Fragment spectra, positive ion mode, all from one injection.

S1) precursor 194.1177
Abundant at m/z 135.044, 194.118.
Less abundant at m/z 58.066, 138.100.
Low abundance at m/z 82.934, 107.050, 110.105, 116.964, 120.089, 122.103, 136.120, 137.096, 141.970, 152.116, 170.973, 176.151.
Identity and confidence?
Ion C11H16NO2+, likely [M+H]+ of C11H15NO2; structure open. (p = 0.90). Elutes at 6.6 min.
Assigned peaks: 58.066 C3H8N+ (loss of C8H8O2); 135.044 C8H7O2+ (loss of C3H9N); 137.096 C9H13O+ (loss of C2H3NO); 194.118 precursor
Candidates for C11H15NO2 [M+H]+, with the chance of each: Butyl 4-aminobenzoate, CCCCOC(=O)c1ccc(N)cc1 12%; none of these 88%

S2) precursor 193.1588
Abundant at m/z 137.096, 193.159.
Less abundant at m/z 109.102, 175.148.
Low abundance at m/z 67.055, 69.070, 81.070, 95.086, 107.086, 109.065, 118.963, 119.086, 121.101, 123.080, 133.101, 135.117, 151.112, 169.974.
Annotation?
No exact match. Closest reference: Cashmeran, CC1C(C)(C)C2=C(C(=O)CCC2)C1(C)C ([M+H]+ 207.1743), shifted by -14.0157 (-CH2). That gives C13H20O ([M+H]+). Suggests one CH2 fewer (demethylated form or lower homolog). The formula is firmer than the structure. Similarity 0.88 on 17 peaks. Elutes at 6.6 min.
Assigned peaks: 67.055 C5H7+ (loss of C8H14O); 69.070 C5H9+ (loss of C8H12O); 81.070 C6H9+ (loss of C7H12O); 95.086 C7H11+ (loss of C6H10O); 107.086 C8H11+ (loss of C5H10O); 109.065 C7H9O+ (loss of C6H12); 109.102 C8H13+ (loss of C5H8O); 119.086 C9H11+ (loss of C4H10O); 121.101 C9H13+ (loss of C4H8O); 123.080 C8H11O+ (loss of C5H10); 133.101 C10H13+ (loss of C3H8O); 135.117 C10H15+ (loss of C3H6O); 137.096 C9H13O+ (loss of C4H8); 151.112 C10H15O+ (loss of C3H6); 175.148 C13H19+ (loss of H2O); 193.159 precursor

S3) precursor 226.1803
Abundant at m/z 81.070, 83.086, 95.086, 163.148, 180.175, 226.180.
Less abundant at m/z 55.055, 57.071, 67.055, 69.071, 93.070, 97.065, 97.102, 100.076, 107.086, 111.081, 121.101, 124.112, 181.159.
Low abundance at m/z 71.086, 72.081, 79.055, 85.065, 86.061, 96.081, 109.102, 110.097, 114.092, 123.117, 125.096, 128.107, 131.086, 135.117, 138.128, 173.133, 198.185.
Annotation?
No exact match. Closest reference: FA 13:1;O2 ([M+H-H2O]+ 227.1642), shifted by -0.9840 (+HN -O). Ion formula C13H24NO2+. Probably O replaced by NH (such as acid to amide); the site is not known. Treat the relationship as a lead only. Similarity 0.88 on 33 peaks. Elutes at 6.7 min.
Assigned peaks: 55.055 C4H7+ (loss of C9H17NO2); 57.071 C4H9+ (loss of C9H15NO2); 67.055 C5H7+ (loss of C8H17NO2); 69.071 C5H9+ (loss of C8H15NO2); 71.086 C5H11+ (loss of C8H13NO2); 72.081 C4H10N+ (loss of C9H14O2); 79.055 C6H7+ (loss of C7H17NO2); 81.070 C6H9+ (loss of C7H15NO2); 83.086 C6H11+ (loss of C7H13NO2); 85.065 C5H9O+ (loss of C8H15NO); 93.070 C7H9+ (loss of C6H15NO2); 95.086 C7H11+ (loss of C6H13NO2); 96.081 C6H10N+ (loss of C7H14O2); 97.065 C6H9O+ (loss of C7H15NO); 97.102 C7H13+ (loss of C6H11NO2); 100.076 C5H10NO+ (loss of C8H14O); 107.086 C8H11+ (loss of C5H13NO2); 109.102 C8H13+ (loss of C5H11NO2); 110.097 C7H12N+ (loss of C6H12O2); 111.081 C7H11O+ (loss of C6H13NO); 114.092 C6H12NO+ (loss of C7H12O); 121.101 C9H13+ (loss of C4H11NO2); 123.117 C9H15+ (loss of C4H9NO2); 124.112 C8H14N+ (loss of C5H10O2); 125.096 C8H13O+ (loss of C5H11NO); 128.107 C7H14NO+ (loss of C6H10O); 135.117 C10H15+ (loss of C3H9NO2); 138.128 C9H16N+ (loss of C4H8O2); 163.148 C12H19+ (loss of CH5NO2); 180.175 C12H22N+ (loss of CH2O2); 181.159 C12H21O+ (loss of CH3NO); 226.180 precursor

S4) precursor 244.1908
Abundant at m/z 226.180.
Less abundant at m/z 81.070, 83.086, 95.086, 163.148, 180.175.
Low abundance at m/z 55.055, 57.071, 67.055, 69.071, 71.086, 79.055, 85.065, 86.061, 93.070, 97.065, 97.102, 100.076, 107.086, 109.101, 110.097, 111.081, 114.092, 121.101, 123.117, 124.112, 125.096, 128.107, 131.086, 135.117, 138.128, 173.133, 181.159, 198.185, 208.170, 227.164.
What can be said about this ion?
Ion C13H26NO3+, likely [M+H]+ of C13H25NO3; structure open. Class: Fatty Acyls. (p = 0.98). Elutes at 6.7 min.
Assigned peaks: 55.055 C4H7+ (loss of C9H19NO3); 57.071 C4H9+ (loss of C9H17NO3); 67.055 C5H7+ (loss of C8H19NO3); 69.071 C5H9+ (loss of C8H17NO3); 71.086 C5H11+ (loss of C8H15NO3); 81.070 C6H9+ (loss of C7H17NO3); 83.086 C6H11+ (loss of C7H15NO3); 93.070 C7H9+ (loss of C6H17NO3); 95.086 C7H11+ (loss of C6H15NO3); 97.065 C6H9O+ (loss of C7H17NO2); 97.102 C7H13+ (loss of C6H13NO3); 100.076 C5H10NO+ (loss of C8H16O2); 107.086 C8H11+ (loss of C5H15NO3); 109.101 C8H13+ (loss of C5H13NO3); 111.081 C7H11O+ (loss of C6H15NO2); 114.092 C6H12NO+ (loss of C7H14O2); 121.101 C9H13+ (loss of C4H13NO3); 124.112 C8H14N+ (loss of C5H12O3); 138.128 C9H16N+ (loss of C4H10O3); 163.148 C12H19+ (loss of CH7NO3); 173.133 C13H17+ (loss of H9NO3); 180.175 C12H22N+ (loss of CH2O2 + H2O); 181.159 C12H21O+ (loss of CH5NO2); 198.185 C12H24NO+ (loss of CH2O2); 226.180 C13H24NO2+ (loss of H2O)
Candidates for C13H25NO3 [M+H]+, with the chance of each: 13-amino-13-oxotridecanoic acid, NC(=O)CCCCCCCCCCCC(=O)O (in silico) 21%; none of these 79%

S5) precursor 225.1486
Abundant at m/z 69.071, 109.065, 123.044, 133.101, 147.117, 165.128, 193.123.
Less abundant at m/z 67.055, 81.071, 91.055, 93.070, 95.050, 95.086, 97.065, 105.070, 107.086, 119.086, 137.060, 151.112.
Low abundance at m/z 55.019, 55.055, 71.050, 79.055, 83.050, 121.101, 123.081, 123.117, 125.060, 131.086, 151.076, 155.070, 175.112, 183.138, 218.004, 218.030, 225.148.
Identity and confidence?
Ion C13H21O3+, likely [M+H]+ of C13H20O3; structure open. (p = 0.98). Elutes at 7.0 min.
Assigned peaks: 55.019 C3H3O+ (loss of C10H18O2); 55.055 C4H7+ (loss of C9H14O3); 67.055 C5H7+ (loss of C8H14O3); 69.071 C5H9+ (loss of C8H12O3); 71.050 C4H7O+ (loss of C9H14O2); 79.055 C6H7+ (loss of C7H14O3); 81.071 C6H9+ (loss of C7H12O3); 83.050 C5H7O+ (loss of C8H14O2); 91.055 C7H7+ (loss of C6H14O3); 93.070 C7H9+ (loss of C6H12O3); 95.050 C6H7O+ (loss of C7H14O2); 95.086 C7H11+ (loss of C6H10O3); 97.065 C6H9O+ (loss of C7H12O2); 105.070 C8H9+ (loss of C5H12O3); 107.086 C8H11+ (loss of C5H10O3); 109.065 C7H9O+ (loss of C6H12O2); 119.086 C9H11+ (loss of C4H10O3); 121.101 C9H13+ (loss of C4H8O3); 123.044 C7H7O2+ (loss of C6H14O); 123.081 C8H11O+ (loss of C5H10O2); 123.117 C9H15+ (loss of C4H6O3); 125.060 C7H9O2+ (loss of C6H12O); 131.086 C10H11+ (loss of C3H10O3); 133.101 C10H13+ (loss of C3H8O3); 137.060 C8H9O2+ (loss of C5H12O); 147.117 C11H15+ (loss of C2H6O3); 151.112 C10H15O+ (loss of C3H6O2); 155.070 C8H11O3+ (loss of C5H10); 165.128 C11H17O+ (loss of C2H4O2); 175.112 C12H15O+ (loss of CH6O2); 183.138 C11H19O2+ (loss of C2H2O); 193.123 C12H17O2+ (loss of CH4O); 225.148 precursor

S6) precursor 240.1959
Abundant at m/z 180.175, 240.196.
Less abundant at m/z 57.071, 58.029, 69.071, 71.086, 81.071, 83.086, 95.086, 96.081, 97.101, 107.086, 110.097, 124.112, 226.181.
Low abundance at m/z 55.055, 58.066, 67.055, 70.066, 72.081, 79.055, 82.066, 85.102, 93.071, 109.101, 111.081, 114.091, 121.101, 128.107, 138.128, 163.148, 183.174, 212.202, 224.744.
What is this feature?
Composition C14H26NO2+; not identified further. (p = 0.99). Elutes at 7.1 min.
Assigned peaks: 55.055 C4H7+ (loss of C10H19NO2); 57.071 C4H9+ (loss of C10H17NO2); 58.029 C2H4NO+ (loss of C12H22O); 58.066 C3H8N+ (loss of C11H18O2); 67.055 C5H7+ (loss of C9H19NO2); 69.071 C5H9+ (loss of C9H17NO2); 70.066 C4H8N+ (loss of C10H18O2); 71.086 C5H11+ (loss of C9H15NO2); 72.081 C4H10N+ (loss of C10H16O2); 79.055 C6H7+ (loss of C8H19NO2); 81.071 C6H9+ (loss of C8H17NO2); 82.066 C5H8N+ (loss of C9H18O2); 83.086 C6H11+ (loss of C8H15NO2); 85.102 C6H13+ (loss of C8H13NO2); 93.071 C7H9+ (loss of C7H17NO2); 95.086 C7H11+ (loss of C7H15NO2); 96.081 C6H10N+ (loss of C8H16O2); 97.101 C7H13+ (loss of C7H13NO2); 107.086 C8H11+ (loss of C6H15NO2); 109.101 C8H13+ (loss of C6H13NO2); 110.097 C7H12N+ (loss of C7H14O2); 111.081 C7H11O+ (loss of C7H15NO); 114.091 C6H12NO+ (loss of C8H14O); 121.101 C9H13+ (loss of C5H13NO2); 124.112 C8H14N+ (loss of C6H12O2); 128.107 C7H14NO+ (loss of C7H12O); 138.128 C9H16N+ (loss of C5H10O2); 163.148 C12H19+ (loss of C2H7NO2); 180.175 C12H22N+ (loss of C2H4O2); 183.174 C12H23O+ (loss of C2H3NO); 212.202 C13H26NO+ (loss of CO); 226.181 C13H24NO2+ (loss of CH2); 240.196 precursor

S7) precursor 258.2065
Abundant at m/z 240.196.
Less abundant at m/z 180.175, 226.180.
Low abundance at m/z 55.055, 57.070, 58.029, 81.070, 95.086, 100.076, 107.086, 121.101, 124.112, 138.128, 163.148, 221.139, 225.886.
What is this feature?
Ion C14H28NO3+, likely [M+H]+ of C14H27NO3; structure open. Class: Fatty Acyls. (p = 1.00). Elutes at 7.1 min.
Assigned peaks: 58.029 C2H4NO+; 81.070 C6H9+ (loss of C8H19NO3); 95.086 C7H11+ (loss of C7H17NO3); 100.076 C5H10NO+ (loss of C9H18O2); 107.086 C8H11+ (loss of C6H17NO3); 124.112 C8H14N+ (loss of C6H14O3); 180.175 C12H22N+ (loss of C2H6O3); 226.180 C13H24NO2+ (loss of CH4O); 240.196 C14H26NO2+ (loss of H2O)
Candidates for C14H27NO3 [M+H]+, with the chance of each: CNC(=O)CCCCCCCCCCCC(=O)O (in silico) 20%; N-Lauroylglycine, CCCCCCCCCCCC(=O)NCC(=O)O 3%; none of these 77%

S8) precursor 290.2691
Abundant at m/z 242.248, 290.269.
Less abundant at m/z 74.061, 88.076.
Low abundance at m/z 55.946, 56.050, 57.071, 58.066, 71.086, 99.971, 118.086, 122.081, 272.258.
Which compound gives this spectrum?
Composition C16H36NO3+; not identified further. Class: Organonitrogen compounds. (p = 0.99). Elutes at 7.2 min.
Assigned peaks: 56.050 C3H6N+; 57.071 C4H9+; 58.066 C3H8N+; 71.086 C5H11+; 74.061 C3H8NO+; 88.076 C4H10NO+; 118.086 C5H12NO2+ (loss of C11H24O); 122.081 C4H12NO3+ (loss of C12H24); 242.248 C15H32NO+ (loss of CH4O2); 272.258 C16H34NO2+ (loss of H2O); 290.269 precursor

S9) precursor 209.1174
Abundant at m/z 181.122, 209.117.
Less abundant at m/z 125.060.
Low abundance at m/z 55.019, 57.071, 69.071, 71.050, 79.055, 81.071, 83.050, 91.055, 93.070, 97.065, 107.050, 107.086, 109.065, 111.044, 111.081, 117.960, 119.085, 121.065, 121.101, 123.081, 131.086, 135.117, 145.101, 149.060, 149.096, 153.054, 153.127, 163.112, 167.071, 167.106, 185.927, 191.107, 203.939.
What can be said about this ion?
Composition C12H17O3+; not identified further. (p = 0.99). Elutes at 7.2 min.
Assigned peaks: 55.019 C3H3O+ (loss of C9H14O2); 57.071 C4H9+ (loss of C8H8O3); 71.050 C4H7O+ (loss of C8H10O2); 79.055 C6H7+ (loss of C6H10O3); 93.070 C7H9+ (loss of C5H8O3); 97.065 C6H9O+ (loss of C6H8O2); 107.050 C7H7O+ (loss of C5H10O2); 107.086 C8H11+ (loss of C4H6O3); 111.044 C6H7O2+ (loss of C6H10O); 121.065 C8H9O+ (loss of C4H8O2); 121.101 C9H13+ (loss of C3H4O3); 125.060 C7H9O2+ (loss of C5H8O); 131.086 C10H11+ (loss of C2H6O3); 145.101 C11H13+ (loss of CH2O2 + H2O); 149.096 C10H13O+ (loss of C2H4O2); 153.127 C10H17O+ (loss of C2O2); 163.112 C11H15O+ (loss of CH2O2); 167.106 C10H15O2+ (loss of C2H2O); 181.122 C11H17O2+ (loss of CO); 191.107 C12H15O2+ (loss of H2O); 209.117 precursor

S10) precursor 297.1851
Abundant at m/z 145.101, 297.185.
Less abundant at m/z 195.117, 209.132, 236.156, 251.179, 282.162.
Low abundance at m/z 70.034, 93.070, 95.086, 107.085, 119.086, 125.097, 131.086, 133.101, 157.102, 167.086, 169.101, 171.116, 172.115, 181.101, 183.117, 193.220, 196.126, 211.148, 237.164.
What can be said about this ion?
Composition C20H25O2+; not identified further. Class: Prenol lipids. (p = 1.00). Elutes at 7.3 min.
Assigned peaks: 93.070 C7H9+; 95.086 C7H11+; 107.085 C8H11+ (loss of C12H14O2); 119.086 C9H11+ (loss of C11H14O2); 131.086 C10H11+ (loss of C10H14O2); 133.101 C10H13+ (loss of C10H12O2); 145.101 C11H13+ (loss of C9H12O2); 157.102 C12H13+ (loss of C8H12O2); 169.101 C13H13+ (loss of C7H12O2); 181.101 C14H13+ (loss of C6H12O2); 183.117 C14H15+ (loss of C6H10O2); 195.117 C15H15+ (loss of C5H10O2); 209.132 C16H17+ (loss of C4H8O2); 211.148 C16H19+ (loss of C4H6O2); 236.156 C18H20+•; 237.164 C18H21+ (loss of C2H4O2); 251.179 C19H23+ (loss of CH2O2); 282.162 C19H22O2+•; 297.185 precursor

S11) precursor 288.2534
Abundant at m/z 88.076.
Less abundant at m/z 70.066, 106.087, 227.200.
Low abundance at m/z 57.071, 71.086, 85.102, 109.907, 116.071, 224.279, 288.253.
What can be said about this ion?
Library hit: Lauryl diethanolamide; C16H33NO3; [M+H]+; CCCCCCCCCCCC(=O)N(CCO)CCO. Branching and double-bond position are not determined by this spectrum. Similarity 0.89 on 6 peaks. Elutes at 7.4 min.
Assigned peaks: 70.066 C4H8N+; 71.086 C5H11+; 85.102 C6H13+; 88.076 C4H10NO+; 106.087 C4H12NO2+ (loss of C12H22O); 227.200 C14H27O2+ (loss of C2H7NO); 288.253 precursor

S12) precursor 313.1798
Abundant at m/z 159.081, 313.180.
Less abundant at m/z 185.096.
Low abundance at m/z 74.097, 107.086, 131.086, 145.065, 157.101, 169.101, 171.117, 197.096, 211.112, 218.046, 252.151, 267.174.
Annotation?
Composition C20H25O3+; not identified further. Class: Prenol lipids. (p = 1.00). Elutes at 7.4 min.
Assigned peaks: 145.065 C10H9O+ (loss of C10H16O2); 157.101 C12H13+ (loss of C8H12O3); 159.081 C11H11O+ (loss of C9H14O2); 185.096 C13H13O+ (loss of C7H12O2); 197.096 C14H13O+ (loss of C6H12O2); 211.112 C15H15O+ (loss of C5H10O2); 267.174 C19H23O+ (loss of CH2O2); 313.180 precursor

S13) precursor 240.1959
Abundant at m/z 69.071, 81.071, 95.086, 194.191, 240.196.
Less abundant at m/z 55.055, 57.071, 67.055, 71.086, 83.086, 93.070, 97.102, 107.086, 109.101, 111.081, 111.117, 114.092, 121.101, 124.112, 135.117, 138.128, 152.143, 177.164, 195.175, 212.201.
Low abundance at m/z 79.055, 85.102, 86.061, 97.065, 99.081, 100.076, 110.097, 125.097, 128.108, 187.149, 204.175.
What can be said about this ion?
Composition C14H26NO2+; not identified further. (p = 1.00). Elutes at 7.5 min.
Assigned peaks: 55.055 C4H7+ (loss of C10H19NO2); 57.071 C4H9+ (loss of C10H17NO2); 67.055 C5H7+ (loss of C9H19NO2); 69.071 C5H9+ (loss of C9H17NO2); 71.086 C5H11+ (loss of C9H15NO2); 79.055 C6H7+ (loss of C8H19NO2); 81.071 C6H9+ (loss of C8H17NO2); 83.086 C6H11+ (loss of C8H15NO2); 85.102 C6H13+ (loss of C8H13NO2); 86.061 C4H8NO+ (loss of C10H18O); 93.070 C7H9+ (loss of C7H17NO2); 95.086 C7H11+ (loss of C7H15NO2); 97.065 C6H9O+ (loss of C8H17NO); 97.102 C7H13+ (loss of C7H13NO2); 99.081 C6H11O+ (loss of C8H15NO); 100.076 C5H10NO+ (loss of C9H16O); 107.086 C8H11+ (loss of C6H15NO2); 109.101 C8H13+ (loss of C6H13NO2); 110.097 C7H12N+ (loss of C7H14O2); 111.081 C7H11O+ (loss of C7H15NO); 111.117 C8H15+ (loss of C6H11NO2); 114.092 C6H12NO+ (loss of C8H14O); 121.101 C9H13+ (loss of C5H13NO2); 124.112 C8H14N+ (loss of C6H12O2); 125.097 C8H13O+ (loss of C6H13NO); 128.108 C7H14NO+ (loss of C7H12O); 135.117 C10H15+ (loss of C4H11NO2); 138.128 C9H16N+ (loss of C5H10O2); 152.143 C10H18N+ (loss of C4H8O2); 177.164 C13H21+ (loss of CH5NO2); 187.149 C14H19+ (loss of 2 H2O + NH3); 194.191 C13H24N+ (loss of CH2O2); 195.175 C13H23O+ (loss of CH3NO); 204.175 C14H22N+ (loss of 2 H2O); 212.201 C13H26NO+ (loss of CO); 240.196 precursor

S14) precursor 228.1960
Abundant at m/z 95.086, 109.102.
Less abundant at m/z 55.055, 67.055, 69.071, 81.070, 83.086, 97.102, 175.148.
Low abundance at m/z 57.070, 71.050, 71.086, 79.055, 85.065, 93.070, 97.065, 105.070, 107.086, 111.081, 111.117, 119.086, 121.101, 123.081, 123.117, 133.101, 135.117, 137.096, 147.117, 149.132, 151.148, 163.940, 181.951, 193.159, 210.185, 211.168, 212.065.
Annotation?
Composition C13H26NO2+; not identified further. (p = 1.00). Elutes at 7.5 min.
Assigned peaks: 55.055 C4H7+ (loss of C9H19NO2); 57.070 C4H9+ (loss of C9H17NO2); 67.055 C5H7+ (loss of C8H19NO2); 69.071 C5H9+ (loss of C8H17NO2); 71.050 C4H7O+ (loss of C9H19NO); 81.070 C6H9+ (loss of C7H17NO2); 83.086 C6H11+ (loss of C7H15NO2); 85.065 C5H9O+ (loss of C8H17NO); 93.070 C7H9+ (loss of C6H17NO2); 95.086 C7H11+ (loss of C6H15NO2); 97.065 C6H9O+ (loss of C7H17NO); 97.102 C7H13+ (loss of C6H13NO2); 107.086 C8H11+ (loss of C5H15NO2); 109.102 C8H13+ (loss of C5H13NO2); 111.081 C7H11O+ (loss of C6H15NO); 119.086 C9H11+ (loss of C4H15NO2); 123.081 C8H11O+ (loss of C5H15NO); 123.117 C9H15+ (loss of C4H11NO2); 133.101 C10H13+ (loss of C3H13NO2); 147.117 C11H15+ (loss of C2H11NO2); 151.148 C11H19+ (loss of C2H7NO2); 175.148 C13H19+ (loss of 2 H2O + NH3); 193.159 C13H21O+ (loss of H2O + NH3)

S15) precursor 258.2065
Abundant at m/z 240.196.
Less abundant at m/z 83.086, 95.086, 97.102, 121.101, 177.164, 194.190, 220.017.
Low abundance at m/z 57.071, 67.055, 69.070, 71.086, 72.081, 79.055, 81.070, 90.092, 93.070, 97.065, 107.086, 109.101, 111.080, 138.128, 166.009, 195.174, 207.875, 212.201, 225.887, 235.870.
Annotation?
Ion C14H28NO3+, likely [M+H]+ of C14H27NO3; structure open. Class: Fatty Acyls. (p = 0.96). Elutes at 7.5 min.
Assigned peaks: 57.071 C4H9+; 67.055 C5H7+ (loss of C9H21NO3); 69.070 C5H9+ (loss of C9H19NO3); 71.086 C5H11+ (loss of C9H17NO3); 72.081 C4H10N+ (loss of C10H18O3); 79.055 C6H7+ (loss of C8H21NO3); 81.070 C6H9+ (loss of C8H19NO3); 83.086 C6H11+ (loss of C8H17NO3); 90.092 C4H12NO+ (loss of C10H16O2); 93.070 C7H9+ (loss of C7H19NO3); 95.086 C7H11+ (loss of C7H17NO3); 97.065 C6H9O+ (loss of C8H19NO2); 97.102 C7H13+ (loss of C7H15NO3); 107.086 C8H11+ (loss of C6H17NO3); 109.101 C8H13+ (loss of C6H15NO3); 111.080 C7H11O+ (loss of C7H17NO2); 121.101 C9H13+ (loss of C5H15NO3); 138.128 C9H16N+ (loss of C5H12O3); 177.164 C13H21+ (loss of CH7NO3); 194.190 C13H24N+ (loss of CH2O2 + H2O); 195.174 C13H23O+ (loss of CH5NO2); 212.201 C13H26NO+ (loss of CH2O2); 240.196 C14H26NO2+ (loss of H2O)
Candidates for C14H27NO3 [M+H]+, with the chance of each: 14-amino-14-oxotetradecanoic acid, NC(=O)CCCCCCCCCCCCC(=O)O (in silico) 16%; none of these 84%

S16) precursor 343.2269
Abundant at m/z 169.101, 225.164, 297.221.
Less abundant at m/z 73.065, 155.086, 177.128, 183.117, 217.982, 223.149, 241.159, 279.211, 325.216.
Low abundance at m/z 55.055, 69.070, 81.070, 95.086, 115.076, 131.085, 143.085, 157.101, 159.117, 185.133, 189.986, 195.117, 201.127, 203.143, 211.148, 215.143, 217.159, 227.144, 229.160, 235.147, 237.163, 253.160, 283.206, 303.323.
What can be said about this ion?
Composition C22H31O3+; not identified further. (p = 1.00). Elutes at 7.5 min.
Assigned peaks: 55.055 C4H7+; 69.070 C5H9+; 73.065 C4H9O+; 81.070 C6H9+; 95.086 C7H11+; 115.076 C6H11O2+; 131.085 C10H11+; 155.086 C12H11+ (loss of C10H20O3); 157.101 C12H13+ (loss of C10H18O3); 159.117 C12H15+ (loss of C10H16O3); 169.101 C13H13+ (loss of C9H18O3); 177.128 C12H17O+ (loss of C10H14O2); 183.117 C14H15+ (loss of C8H16O3); 185.133 C14H17+ (loss of C8H14O3); 195.117 C15H15+ (loss of C7H16O3); 203.143 C14H19O+ (loss of C8H12O2); 211.148 C16H19+ (loss of C6H12O3); 215.143 C15H19O+ (loss of C7H12O2); 217.159 C15H21O+ (loss of C7H10O2); 223.149 C17H19+ (loss of C5H12O3); 225.164 C17H21+ (loss of C5H10O3); 227.144 C16H19O+ (loss of C6H12O2); 229.160 C16H21O+ (loss of C6H10O2); 241.159 C17H21O+ (loss of C5H10O2); 253.160 C18H21O+ (loss of C4H10O2); 279.211 C21H27+ (loss of CH2O2 + H2O); 283.206 C20H27O+ (loss of C2H4O2); 297.221 C21H29O+ (loss of CH2O2); 325.216 C22H29O2+ (loss of H2O)

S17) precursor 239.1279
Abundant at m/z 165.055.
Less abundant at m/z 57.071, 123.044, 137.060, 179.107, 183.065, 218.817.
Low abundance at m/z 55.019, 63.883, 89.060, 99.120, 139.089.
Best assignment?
Ion C13H19O4+, likely [M+H]+ of C13H18O4; structure open. (p = 0.93). Elutes at 7.6 min.
Assigned peaks: 55.019 C3H3O+ (loss of C10H16O3); 57.071 C4H9+ (loss of C9H10O4); 89.060 C4H9O2+ (loss of C9H10O2); 123.044 C7H7O2+ (loss of C6H12O2); 137.060 C8H9O2+ (loss of C5H10O2); 165.055 C9H9O3+ (loss of C4H10O); 179.107 C11H15O2+ (loss of C2H4O2); 183.065 C9H11O4+ (loss of C4H8)

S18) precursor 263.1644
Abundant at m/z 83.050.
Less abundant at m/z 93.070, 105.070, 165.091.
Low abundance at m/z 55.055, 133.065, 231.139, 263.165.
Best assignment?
Composition C16H23O3+; not identified further. Class: Prenol lipids. (p = 1.00). Elutes at 7.6 min.
Assigned peaks: 55.055 C4H7+; 83.050 C5H7O+ (loss of C11H16O2); 93.070 C7H9+ (loss of C9H14O3); 105.070 C8H9+ (loss of C8H14O3); 133.065 C9H9O+ (loss of C7H14O2); 165.091 C10H13O2+ (loss of C6H10O); 263.165 precursor

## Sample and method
Mass spectrometer: Q Exactive HF
Run type: blank
Project: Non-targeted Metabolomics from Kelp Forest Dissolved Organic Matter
